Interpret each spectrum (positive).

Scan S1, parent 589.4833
79.054 (19, C6H7+), 81.070 (92, C6H9+), 83.085 (31, C6H11+), 93.070 (42, C7H9+), 95.085 (100, C7H11+), 97.101 (22, C7H13+), 105.070 (17, C8H9+), 107.085 (36, C8H11+), 109.101 (56, C8H13+), 119.085 (20, C9H11+), 121.101 (55, C9H13+), 123.116 (25, C9H15+), 131.085 (19, C10H11+), 133.101 (25, C10H13+), 135.117 (60, C10H15+), 145.101 (16, C11H13+), 147.117 (20, C11H15+), 149.132 (30, C11H17+), 159.117 (18, C12H15+), 161.132 (20, C12H17+), 163.148 (15, C12H19+), 173.132 (26, C13H17+), 187.148 (13, C14H19+), 243.211 (16), 247.206 (13, C17H27O+), 261.221 (64, C18H29O+), 311.259 (61), 335.259 (29)
ID: C37H65O5+; most likely C37H64O5 as [M+H]+. No structure assigned. Class: Glycerolipids. Confidence 0.93. It comes off at 17.9 min.

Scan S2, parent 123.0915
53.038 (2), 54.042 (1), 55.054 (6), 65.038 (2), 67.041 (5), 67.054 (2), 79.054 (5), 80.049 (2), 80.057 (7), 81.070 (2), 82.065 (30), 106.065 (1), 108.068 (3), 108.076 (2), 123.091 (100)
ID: No confident match or formula. It comes off at 18.2 min.

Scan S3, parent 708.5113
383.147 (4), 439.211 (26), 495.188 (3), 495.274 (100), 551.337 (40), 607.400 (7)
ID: Unassigned. It comes off at 18.4 min.

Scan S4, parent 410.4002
70.065 (4, C4H8N+), 72.080 (74, C4H10N+), 98.060 (100, C5H8NO+), 140.107 (6, C8H14NO+), 154.122 (6, C9H16NO+), 168.138 (5, C10H18NO+), 392.388 (76, C26H50NO+)
ID: Best ion formula, uncertain: C26H52NO2+. Confidence 0.61. It comes off at 18.5 min.

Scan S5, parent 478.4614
69.070 (6, C5H9+), 81.070 (8, C6H9+), 83.085 (5, C6H11+), 86.096 (100, C5H12N+), 95.085 (8, C7H11+), 97.101 (4, C7H13+), 109.101 (6, C8H13+), 123.117 (4), 460.452 (14), 478.462 (12, precursor)
ID: Best ion formula, uncertain: C31H60NO2+. Confidence 0.87. It comes off at 18.4 min.

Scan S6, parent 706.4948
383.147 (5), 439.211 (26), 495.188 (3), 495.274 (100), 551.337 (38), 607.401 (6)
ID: Not annotated. It comes off at 17.9 min.

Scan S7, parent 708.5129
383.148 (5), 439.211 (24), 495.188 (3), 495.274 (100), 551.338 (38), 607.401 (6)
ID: No confident match or formula. It comes off at 18.3 min.

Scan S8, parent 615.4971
79.054 (24, C6H7+), 81.070 (98, C6H9+), 83.085 (27, C6H11+), 89.059 (43), 93.070 (45, C7H9+), 95.085 (100, C7H11+), 97.101 (22, C7H13+), 105.070 (25, C8H9+), 107.085 (35, C8H11+), 109.101 (62, C8H13+), 119.085 (34, C9H11+), 121.101 (50, C9H13+), 123.117 (27, C9H15+), 131.085 (24, C10H11+), 133.086 (19), 133.101 (42, C10H13+), 135.117 (49, C10H15+), 145.101 (25, C11H13+), 147.117 (40, C11H15+), 149.132 (39, C11H17+), 159.117 (30, C12H15+), 161.133 (29, C12H17+), 163.148 (23, C12H19+), 173.133 (27, C13H17+), 175.148 (19, C13H19+), 261.221 (33, C18H29O+), 335.259 (18), 337.274 (35, C21H37O3+)
ID: C39H67O5+; most likely C39H66O5 as [M+H]+. No structure assigned. Confidence 0.93. It comes off at 17.9 min.

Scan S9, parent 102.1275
58.065 (100, C3H8N+), 59.060 (4), 59.073 (5), 72.080 (16, C4H10N+), 74.096 (57, C4H12N+), 102.127 (51, precursor)
ID: Composition C6H16N+; not identified further. Class: Organonitrogen compounds. Confidence 1.00. It comes off at 17.7 min.

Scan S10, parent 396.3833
69.070 (23, C5H9+), 84.081 (6, C5H10N+), 86.096 (75, C5H12N+), 112.075 (100, C6H10NO+), 154.122 (7, C9H16NO+), 168.138 (6, C10H18NO+), 182.154 (4), 378.372 (78, C25H48NO+)
ID: C25H50NO2+; most likely C25H49NO2 as [M+H]+. No structure assigned. Confidence 0.99. It comes off at 17.8 min.
Possible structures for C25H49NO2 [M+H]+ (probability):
18% CCCCCCCCCCCCCCCCCC(O)CC(=O)N1CCCCC1 (in silico)
82% other

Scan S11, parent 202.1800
55.054 (4, C4H7+), 57.070 (8, C4H9+), 57.935 (4), 58.065 (3, C3H8N+), 62.060 (42, C2H8NO+), 69.070 (4), 81.070 (5, C6H9+), 84.080 (8, C5H10N+ tetrahydropyridinium (piperidine type)), 85.065 (17, C5H9O+), 102.091 (100, C5H12NO+), 114.956 (5), 123.117 (5, C9H15+), 128.143 (7), 129.146 (17), 202.180 (4, precursor)
ID: Neutral formula C11H23NO2 ([M+H]+); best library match 4-Hydroxy-1-(2-hydroxyethyl)-2,2,6,6-tetramethylpiperidine, SMILES CC1(C)CC(O)CC(C)(C)N1CCO. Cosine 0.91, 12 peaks. It comes off at 18.2 min.

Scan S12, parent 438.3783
74.096 (57), 75.100 (9), 89.059 (100), 133.086 (41), 151.096 (3), 177.112 (4), 195.123 (4, C8H19O5+), 239.149 (6, C10H23O6+), 365.361 (5)
ID: Composition C23H52NO6+; not identified further. Confidence 0.97. It comes off at 17.8 min.

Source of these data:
Source: Piper
Instrument: Orbitrap ID-X
Preparation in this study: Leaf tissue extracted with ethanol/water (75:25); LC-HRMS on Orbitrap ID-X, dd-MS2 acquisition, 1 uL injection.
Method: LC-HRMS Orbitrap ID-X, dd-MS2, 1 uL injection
Extract: ethanol/water 75:25
Material: leaf
Title: Piper Plants LC-HRMS Screening
Keywords: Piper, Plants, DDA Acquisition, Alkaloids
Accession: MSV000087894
